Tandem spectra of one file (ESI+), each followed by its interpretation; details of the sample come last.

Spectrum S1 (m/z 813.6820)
60.081 12 C3H10N+
71.073 5
86.096 49 C5H12N+
87.100 3
98.984 5 H4O4P+
104.107 3
125.000 33 C2H6O4P+
184.074 100 C5H15NO4P+
185.077 7
813.694 3 C47H94N2O6P+ precursor
Assignment: sphingomyelin; SM 42:2;O2; C47H93N2O6P; [M+H]+. Only the total of carbons and double bonds is known. Observed at 13.0 min.

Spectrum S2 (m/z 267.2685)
53.003 4
55.055 19 C4H7+
57.070 100 C4H9+
58.074 4
67.054 29 C5H7+
69.070 14 C5H9+
71.086 40 C5H11+
81.070 32 C6H9+
83.086 16 C6H11+
85.101 20 C6H13+
95.086 39 C7H11+
97.101 18 C7H13+
109.101 17 C8H13+
111.117 6 C8H15+
123.117 7 C9H15+
Assignment: Ion formula C18H35O+; adduct and structure open. Class: Fatty Acyls. Confidence 1.00. Observed at 13.0 min.

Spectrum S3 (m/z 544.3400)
56.050 7 C3H6N+
58.065 5 C3H8N+
60.081 28 C3H10N+
67.054 4
71.073 29
79.054 3
86.096 40 C5H12N+
91.054 2
91.924 4
98.984 20 H4O4P+
104.107 100 C5H14NO+
105.111 4
125.000 13 C2H6O4P+
184.074 93 C5H15NO4P+
185.076 3
544.340 31 C28H51NO7P+ precursor
Assignment: Lipid: LPC 20:4 (C28H50NO7P, [M+H]+). Observed at 13.0 min.

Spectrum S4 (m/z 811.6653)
60.081 13 C3H10N+
71.073 7
86.096 50 C5H12N+
87.100 2
98.984 4 H4O4P+
104.107 3
125.000 34 C2H6O4P+
184.073 100 C5H15NO4P+
185.077 6
Assignment: Fragments are those of a sphingomyelin. Mass fits SM 42:3;O2, C47H91N2O6P, as [M+H]+. Only the total of carbons and double bonds is known. Observed at 13.0 min.

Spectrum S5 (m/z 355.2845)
51.940 6
53.003 5 C3HO+
53.039 6 C4H5+
55.055 42 C4H7+
57.034 28 C3H5O+
57.070 27 C4H9+
57.935 11
67.054 31 C5H7+
69.070 35 C5H9+
71.086 84 C5H11+
79.054 5 C6H7+
81.070 35 C6H9+
83.086 29 C6H11+
86.096 5
93.070 4 C7H9+
95.086 29 C7H11+
97.101 22 C7H13+
98.984 4
99.081 33 C6H11O+
109.101 18 C8H13+
111.117 4 C8H15+
112.028 4
123.117 6 C9H15+
137.133 4 C10H17+
184.074 4
245.225 4
299.259 28 C18H35O3+ loss of C3H4O
355.284 100 C21H39O4+ precursor
Assignment: Ion formula C21H39O4+; adduct and structure open. Confidence 0.98. Observed at 13.1 min.

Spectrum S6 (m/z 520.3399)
56.050 8 C3H6N+
58.065 6 C3H8N+
60.081 30 C3H10N+
67.055 5 C5H7+
71.073 32
86.096 40 C5H12N+
98.984 25 H4O4P+
104.107 100 C5H14NO+
105.110 4
125.000 10 C2H6O4P+
184.074 90 C5H15NO4P+
520.341 49 C26H51NO7P+ precursor
Assignment: [M+H]+ of LPC 18:2, C26H50NO7P (rule-based lipid annotation). The chain is known only by its carbons and double bonds. Observed at 13.1 min.

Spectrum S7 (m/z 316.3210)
53.003 1
57.070 34 C4H9+
58.074 1
70.065 23
71.086 14 C5H11+
85.101 7 C6H13+
88.076 41
89.079 2
106.086 39
107.089 1
267.207 1
316.321 100 C19H42NO2+ precursor
Assignment: Ion formula C19H42NO2+; adduct and structure open. Confidence 1.00. Observed at 13.2 min.

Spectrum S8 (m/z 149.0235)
50.016 16 C4H2+•
51.940 11
53.003 21 C3HO+ loss of C5H4O2
53.039 3
55.018 3
56.965 5
63.073 2
64.927 3
65.002 2
65.039 100 C5H5+ loss of C3O3
65.908 3
66.042 3
67.935 22
91.054 10
105.044 3
108.904 6
111.044 4
121.029 24 C7H5O2+ loss of CO
140.952 3
149.023 92 C8H5O3+ precursor
Assignment: Ion formula C8H5O3+; adduct and structure open. Confidence 1.00. Observed at 13.2 min.

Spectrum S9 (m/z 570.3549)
56.050 6 C3H6N+
58.065 6 C3H8N+
60.081 27 C3H10N+
67.054 3
71.073 30
79.054 4
86.096 45 C5H12N+
91.054 3
98.984 20 H4O4P+
104.107 100 C5H14NO+
105.111 4
125.000 16 C2H6O4P+
184.074 74 C5H15NO4P+
570.355 27 C30H53NO7P+ precursor
Assignment: LPC 22:5, C30H52NO7P, [M+H]+; lysophosphatidylcholine by its class-specific fragments. Observed at 13.2 min.

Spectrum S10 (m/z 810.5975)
60.081 13 C3H10N+
71.073 8
86.096 63 C5H12N+
87.100 4
98.984 5 H4O4P+
104.107 3
125.000 34 C2H6O4P+
146.982 3
184.074 100 C5H15NO4P+
185.078 4
810.609 6 C46H85NO8P+ precursor
Assignment: Ion C46H85NO8P+, likely [M+H]+ of C46H84NO8P; structure open. Confidence 0.94. Observed at 13.3 min.

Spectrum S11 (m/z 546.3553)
56.050 4
60.081 10 C3H10N+
71.073 22
86.097 37 C5H12N+
98.984 26 H4O4P+
104.107 9 C5H14NO+
125.000 14 C2H6O4P+
184.074 100 C5H15NO4P+
185.076 3
546.355 13 C28H53NO7P+ precursor
Assignment: lysophosphatidylcholine; LPC 20:3; C28H52NO7P; [M+H]+. Observed at 13.4 min.

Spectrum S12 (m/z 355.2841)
51.940 2
53.003 3 C3HO+
53.039 3
55.055 28 C4H7+
57.034 13 C3H5O+
57.070 44 C4H9+
67.054 33 C5H7+
69.070 18 C5H9+
71.086 49 C5H11+
81.070 45 C6H9+
83.086 17 C6H11+
85.101 28 C6H13+
86.096 3
91.923 8
93.070 6
95.086 49 C7H11+
97.101 10 C7H13+
98.985 3
109.101 12 C8H13+
123.117 3 C9H15+
137.133 3 C10H17+
155.143 8 C10H19O+
184.073 8
245.227 3
262.254 3
263.236 2
299.259 8 C18H35O3+ loss of C3H4O
355.284 100 C21H39O4+ precursor
Assignment: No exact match. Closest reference: MG 14:0 ([M+H-H2O]+ 285.2424), shifted by +70.0419 (+C4H6O). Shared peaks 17, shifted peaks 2. Ion formula C21H39O4+. The formula is firmer than the structure. Observed at 13.5 min.

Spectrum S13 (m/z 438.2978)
55.055 11 C4H7+
56.050 6 C3H6N+
86.097 7 C5H12N+
91.925 8
98.984 10 H4O4P+
185.784 5
253.739 5
266.285 62 C18H36N+
267.288 8
284.295 21 C18H38NO+
411.276 5
420.290 6
438.299 100 C21H45NO6P+ precursor
Assignment: Ion C21H45NO6P+, likely [M+H]+ of C21H44NO6P; structure open. Confidence 0.92. Observed at 13.5 min.

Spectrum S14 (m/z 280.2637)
51.023 8 C4H3+
53.003 13 C3HO+
53.039 10 C4H5+
55.055 92 C4H7+
56.965 35
57.070 40 C4H9+
67.054 100 C5H7+
69.070 70 C5H9+
71.086 10 C5H11+
79.054 13 C6H7+
81.070 95 C6H9+
83.086 51 C6H11+
91.054 11 C7H7+
91.923 16
93.070 13 C7H9+
95.085 75 C7H11+
97.101 14 C7H13+
107.086 13 C8H11+
109.101 30 C8H13+
111.117 7 C8H15+
114.091 8 C6H12NO+
123.117 16 C9H15+
149.023 9
161.134 8
189.162 8
245.227 41 C18H29+ loss of H2O + NH3
263.236 50
280.264 62 C18H34NO+ precursor
Assignment: Ion formula C18H34NO+; adduct and structure open. Confidence 1.00. Observed at 13.6 min.

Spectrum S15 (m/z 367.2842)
51.023 8 C4H3+
53.039 24 C4H5+
55.018 10 C3H3O+
55.055 71 C4H7+
57.070 41 C4H9+
65.039 22 C5H5+
67.054 70 C5H7+
69.070 37 C5H9+
71.086 12 C5H11+
79.054 42 C6H7+
81.070 46 C6H9+
83.085 12 C6H11+
91.054 38 C7H7+
93.070 9 C7H9+
95.049 35 C6H7O+
95.086 32 C7H11+
97.102 11 C7H13+
98.984 9
105.070 11 C8H9+
107.086 12 C8H11+
109.101 22 C8H13+
121.101 19 C9H13+
135.117 8 C10H15+
184.074 24 C9H12O4+•
233.190 8 C16H25O+
331.263 100 C22H35O2+ loss of 2 H2O
332.267 26
349.274 67 C22H37O3+ loss of H2O
Assignment: Ion formula C22H39O4+; adduct and structure open. Confidence 0.97. Observed at 13.6 min.

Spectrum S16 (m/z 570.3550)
56.050 3
58.065 3
60.081 32 C3H10N+
71.073 28
79.054 2
86.096 49 C5H12N+
91.054 3
98.984 22 H4O4P+
104.107 100 C5H14NO+
105.110 3
125.000 16 C2H6O4P+
184.073 67 C5H15NO4P+
570.355 31 C30H53NO7P+ precursor
Assignment: Fragments are those of a lysophosphatidylcholine. Mass fits LPC 22:5, C30H52NO7P, as [M+H]+. Double-bond position and branching are not determined. Observed at 13.7 min.

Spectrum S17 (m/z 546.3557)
56.050 8 C3H6N+
58.065 5 C3H8N+
60.081 30 C3H10N+
67.054 4
71.073 29
79.054 3
86.096 42 C5H12N+
98.984 26 H4O4P+
104.107 100 C5H14NO+
105.110 4
125.000 14 C2H6O4P+
184.073 80 C5H15NO4P+
546.356 47 C28H53NO7P+ precursor
Assignment: LPC 20:3, C28H52NO7P, [M+H]+; lysophosphatidylcholine by its class-specific fragments. Double-bond position and branching are not determined. Observed at 13.8 min.

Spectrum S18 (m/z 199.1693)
50.016 25 C4H2+•
51.023 27 C4H3+
53.003 19 C3HO+
53.039 26 C4H5+
55.018 9 C3H3O+
55.055 100 C4H7+
57.070 37 C4H9+
59.931 4
67.055 8 C5H7+
69.070 67 C5H9+
70.073 6
72.045 4
74.096 20
77.039 5 C6H5+
79.054 15 C6H7+
81.070 6 C6H9+
83.086 16 C6H11+
85.065 4
91.054 9 C7H7+
93.070 6 C7H9+
95.049 53 C6H7O+
100.076 4
105.045 5
107.086 5 C8H11+ loss of C4H12O2
111.117 20 C8H15+ loss of C4H8O2
141.001 45
158.027 6
163.148 14 C12H19+ loss of 2 H2O
Assignment: Ion C12H23O2+, likely [M+H]+ of C12H22O2; structure open. Confidence 0.97. Observed at 13.9 min.
Ranked candidates for C12H22O2 [M+H]+: Citronellyloxyacetaldehyde, CC(C)=CCCC(C)CCOCC=O (20%); Citronellyl acetate, CC(=O)OCCC(C)CCC=C(C)C (9%); not listed (71%)

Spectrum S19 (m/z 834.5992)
60.081 12 C3H10N+
71.073 7
86.096 56 C5H12N+
87.100 2
98.984 5 H4O4P+
104.107 4 C5H14NO+
125.000 33 C2H6O4P+
184.073 100 C5H15NO4P+
185.077 4
834.598 11 C48H85NO8P+ precursor
Assignment: Lipid: PC 40:6 (C48H84NO8P, [M+H]+). Observed at 14.0 min.

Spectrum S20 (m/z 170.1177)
50.016 14 C4H2+•
51.023 7 C4H3+
53.003 20 C3HO+
53.039 17 C4H5+
55.018 17 C3H3O+
55.055 100 C4H7+
57.034 17 C3H5O+
67.054 23 C5H7+
69.070 16 C5H9+
72.044 46 C3H6NO+ loss of C6H10O
79.054 50 C6H7+ loss of C3H9NO2
81.070 17 C6H9+ loss of C3H7NO2
83.086 15 C6H11+ loss of C3H5NO2
84.081 5 C5H10N+ loss of C4H6O2
89.071 33
91.054 27 C7H7+ loss of C2H9NO2
93.057 12 C6H7N+•
93.070 49 C7H9+ loss of C2H7NO2
95.049 23 C6H7O+ loss of C3H9NO
97.101 6 C7H13+ loss of C2H3NO2
107.086 36 C8H11+ loss of CH5NO2
109.065 6 C7H9O+ loss of C2H7NO
111.081 15 C7H11O+ loss of C2H5NO
125.096 18 C8H13O+ loss of CH3NO
135.081 37 C9H11O+ loss of H2O + NH3
152.107 6 C9H14NO+ loss of H2O
153.092 7 C9H13O2+ loss of NH3
170.118 6 C9H16NO2+ precursor
Assignment: Ion formula C9H16NO2+; adduct and structure open. Confidence 1.00. Observed at 14.1 min.

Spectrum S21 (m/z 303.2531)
53.003 5 C3HO+
55.055 13 C4H7+
57.034 4 C3H5O+
57.070 100 C4H9+
65.064 3
67.054 17 C5H7+
69.070 15 C5H9+
71.086 58 C5H11+
75.044 4
81.070 23 C6H9+
83.086 6 C6H11+
85.101 20 C6H13+
88.022 3
92.909 3
95.086 35 C7H11+
97.101 4 C7H13+
109.101 6 C8H13+
111.117 4 C8H15+
123.117 8 C9H15+
211.206 34 C14H27O+ loss of C3H8O3
285.243 41 C17H33O3+ loss of H2O
286.247 6
288.765 3
Assignment: Lipid MG 14:0 (C17H34O4, [M+H]+), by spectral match. Branching and the place of the chain on the backbone are not determined. Observed at 14.2 min.

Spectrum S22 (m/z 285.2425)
53.003 7 C3HO+
55.055 12 C4H7+
57.034 23 C3H5O+
57.070 62 C4H9+
57.935 4
58.074 1
67.054 13 C5H7+
69.070 10 C5H9+
71.086 26 C5H11+
81.070 11 C6H9+
83.086 4 C6H11+
85.101 8 C6H13+
89.060 1
95.086 16 C7H11+
97.101 4 C7H13+
109.101 6 C8H13+
111.117 1
123.117 2
211.206 6 C14H27O+ loss of C3H6O2
229.216 3 C14H29O2+ loss of C3H4O
285.243 100 C17H33O3+ precursor
Assignment: Ion formula C17H33O3+; adduct and structure open. Confidence 1.00. Observed at 14.2 min.

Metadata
Organism: Homo sapiens
MS platform: Q Exactive
Clinical group: first episode psychosis
Material: plasma
Title: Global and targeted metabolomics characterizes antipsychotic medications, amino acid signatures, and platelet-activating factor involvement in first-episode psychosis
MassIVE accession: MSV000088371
